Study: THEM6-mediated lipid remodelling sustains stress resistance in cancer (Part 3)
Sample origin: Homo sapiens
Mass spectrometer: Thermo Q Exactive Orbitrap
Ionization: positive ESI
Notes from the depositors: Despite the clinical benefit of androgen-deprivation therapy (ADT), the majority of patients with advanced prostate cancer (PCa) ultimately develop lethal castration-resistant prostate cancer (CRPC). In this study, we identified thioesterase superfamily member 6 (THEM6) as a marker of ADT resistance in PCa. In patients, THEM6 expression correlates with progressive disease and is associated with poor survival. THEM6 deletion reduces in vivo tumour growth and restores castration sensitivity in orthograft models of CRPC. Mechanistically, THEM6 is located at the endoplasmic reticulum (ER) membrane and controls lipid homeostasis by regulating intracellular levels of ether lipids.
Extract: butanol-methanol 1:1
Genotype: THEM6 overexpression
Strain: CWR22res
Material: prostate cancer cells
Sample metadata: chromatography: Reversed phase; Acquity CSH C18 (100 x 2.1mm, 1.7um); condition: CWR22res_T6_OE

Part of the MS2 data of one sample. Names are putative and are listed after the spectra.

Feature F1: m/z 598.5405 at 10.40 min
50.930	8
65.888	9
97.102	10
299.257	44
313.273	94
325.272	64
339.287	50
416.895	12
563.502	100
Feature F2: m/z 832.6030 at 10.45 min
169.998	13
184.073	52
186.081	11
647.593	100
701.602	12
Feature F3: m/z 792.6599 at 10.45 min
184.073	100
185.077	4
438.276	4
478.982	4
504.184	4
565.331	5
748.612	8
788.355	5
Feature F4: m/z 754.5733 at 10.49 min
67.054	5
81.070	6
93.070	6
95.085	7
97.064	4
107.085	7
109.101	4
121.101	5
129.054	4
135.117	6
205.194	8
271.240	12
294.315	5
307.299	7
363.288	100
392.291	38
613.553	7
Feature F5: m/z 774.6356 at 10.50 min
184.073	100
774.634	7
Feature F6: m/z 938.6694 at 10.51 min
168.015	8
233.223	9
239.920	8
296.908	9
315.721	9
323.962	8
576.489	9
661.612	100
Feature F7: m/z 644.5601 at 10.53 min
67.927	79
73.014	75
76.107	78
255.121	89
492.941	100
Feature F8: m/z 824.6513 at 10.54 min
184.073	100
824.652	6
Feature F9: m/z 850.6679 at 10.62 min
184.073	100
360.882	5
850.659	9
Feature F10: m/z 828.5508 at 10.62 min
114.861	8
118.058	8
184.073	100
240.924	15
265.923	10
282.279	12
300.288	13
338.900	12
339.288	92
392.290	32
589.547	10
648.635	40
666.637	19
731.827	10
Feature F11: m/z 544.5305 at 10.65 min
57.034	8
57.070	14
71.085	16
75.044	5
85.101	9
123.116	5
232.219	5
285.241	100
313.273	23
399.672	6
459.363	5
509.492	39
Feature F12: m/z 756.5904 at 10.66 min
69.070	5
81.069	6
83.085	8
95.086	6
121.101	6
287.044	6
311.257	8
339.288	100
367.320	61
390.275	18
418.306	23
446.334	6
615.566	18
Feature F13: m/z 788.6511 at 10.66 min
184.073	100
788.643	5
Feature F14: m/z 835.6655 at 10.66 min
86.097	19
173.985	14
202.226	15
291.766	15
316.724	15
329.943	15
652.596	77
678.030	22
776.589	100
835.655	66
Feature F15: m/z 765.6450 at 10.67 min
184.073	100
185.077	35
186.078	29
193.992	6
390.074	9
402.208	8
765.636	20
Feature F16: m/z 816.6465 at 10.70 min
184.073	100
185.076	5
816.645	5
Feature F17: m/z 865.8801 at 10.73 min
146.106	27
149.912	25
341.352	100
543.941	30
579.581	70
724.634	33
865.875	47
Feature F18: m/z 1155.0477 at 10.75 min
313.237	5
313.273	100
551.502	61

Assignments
F1 (598.5405): diacylglycerol; DG 33:1; C36H68O5; [M+NH4]+.
Peak formulas, by exact mass: 97.102 C7H13+ | 299.257 C18H35O3+ | 313.273 C19H37O3+ | 325.272 C20H37O3+ | 339.287 C21H39O3+ | 563.502 C36H67O4+ loss of H2O + NH3
F2 (832.6030): phosphatidylserine; PS 39:1; C45H86NO10P; [M+H]+. Only the total of carbons and double bonds is known.
Peak formulas, by exact mass: 647.593 C42H79O4+
F3 (792.6599): Unassigned.
F4 (754.5733): Ion C43H81NO7P+, likely [M+H]+ of C43H80NO7P; structure open.
Peak formulas, by exact mass: 67.054 C5H7+ | 81.070 C6H9+ | 93.070 C7H9+ | 95.085 C7H11+ | 97.064 C6H9O+ | 107.085 C8H11+ | 109.101 C8H13+ | 121.101 C9H13+ | 129.054 C6H9O3+ | 135.117 C10H15+ | 205.194 C15H25+ | 271.240 C20H31+ | 294.315 C20H40N+ | 307.299 C21H39O+ | 363.288 C23H39O3+ | 392.291 C20H43NO4P+ | 613.553 C41H73O3+
F5 (774.6356): [M+H]+ of PC O-36:1, C44H88NO7P.
Peak formulas, by exact mass: 184.073 C5H15NO4P+ | 774.634 precursor
F6 (938.6694): phosphatidylinositol; PI 40:1; C49H93O13P; [M+NH4]+.
Peak formulas, by exact mass: 661.612 C43H81O4+
F7 (644.5601): Unknown.
F8 (824.6513): Lipid: PC O-40:4 (C48H90NO7P, [M+H]+). Sum composition; the individual chains are not resolved.
Peak formulas, by exact mass: 184.073 C5H15NO4P+ | 824.652 precursor
F9 (850.6679): Lipid: PC O-42:5 (C50H92NO7P, [M+H]+).
Peak formulas, by exact mass: 184.073 C5H15NO4P+ | 850.659 precursor
F10 (828.5508): Level 3: PC 40:9 | C48H78NO8P | [M+H]+.
Peak formulas, by exact mass: 184.073 C5H15NO4P+ | 282.279 C18H36NO+ | 300.288 C18H38NO2+ | 339.288 C21H39O3+ | 392.290 C20H43NO4P+
F11 (544.5305): Ion C33H70NO4+, likely [M+NH4]+ of C33H66O4; structure open. Class: Glycerolipids.
Peak formulas, by exact mass: 57.034 C3H5O+ | 57.070 C4H9+ | 71.085 C5H11+ | 75.044 C3H7O2+ | 85.101 C6H13+ | 123.116 C9H15+ | 285.241 C17H33O3+ | 509.492 C33H65O3+ loss of H2O + NH3
F12 (756.5904): [M+H]+ of PE O-38:3, C43H82NO7P.
Peak formulas, by exact mass: 69.070 C5H9+ | 81.069 C6H9+ | 83.085 C6H11+ | 95.086 C7H11+ | 121.101 C9H13+ | 311.257 C19H35O3+ | 339.288 C21H39O3+ | 367.320 C23H43O3+ | 390.275 C20H41NO4P+ | 418.306 C22H45NO4P+
F13 (788.6511): [M+H]+ of PC O-37:1, C45H90NO7P (rule-based lipid annotation).
Peak formulas, by exact mass: 184.073 C5H15NO4P+ | 788.643 precursor
F14 (835.6655): [M+Na]+ of SM 42:2;O2, C47H93N2O6P.
Peak formulas, by exact mass: 86.097 C5H12N+ | 652.596 C42H79NNaO2+ | 776.589 C44H84NNaO6P+ loss of C3H9N | 835.655 precursor
F15 (765.6450): Unassigned.
F16 (816.6465): Ion C46H91NO8P+, likely [M+H]+ of C46H90NO8P; structure open.
Peak formulas, by exact mass: 184.073 C5H15NO4P+ | 816.645 precursor
F17 (865.8801): Unknown.
F18 (1155.0477): Best ion formula, uncertain: C70H140NO10+.
Peak formulas, by exact mass: 313.237 C18H33O4+ | 313.273 C19H37O3+
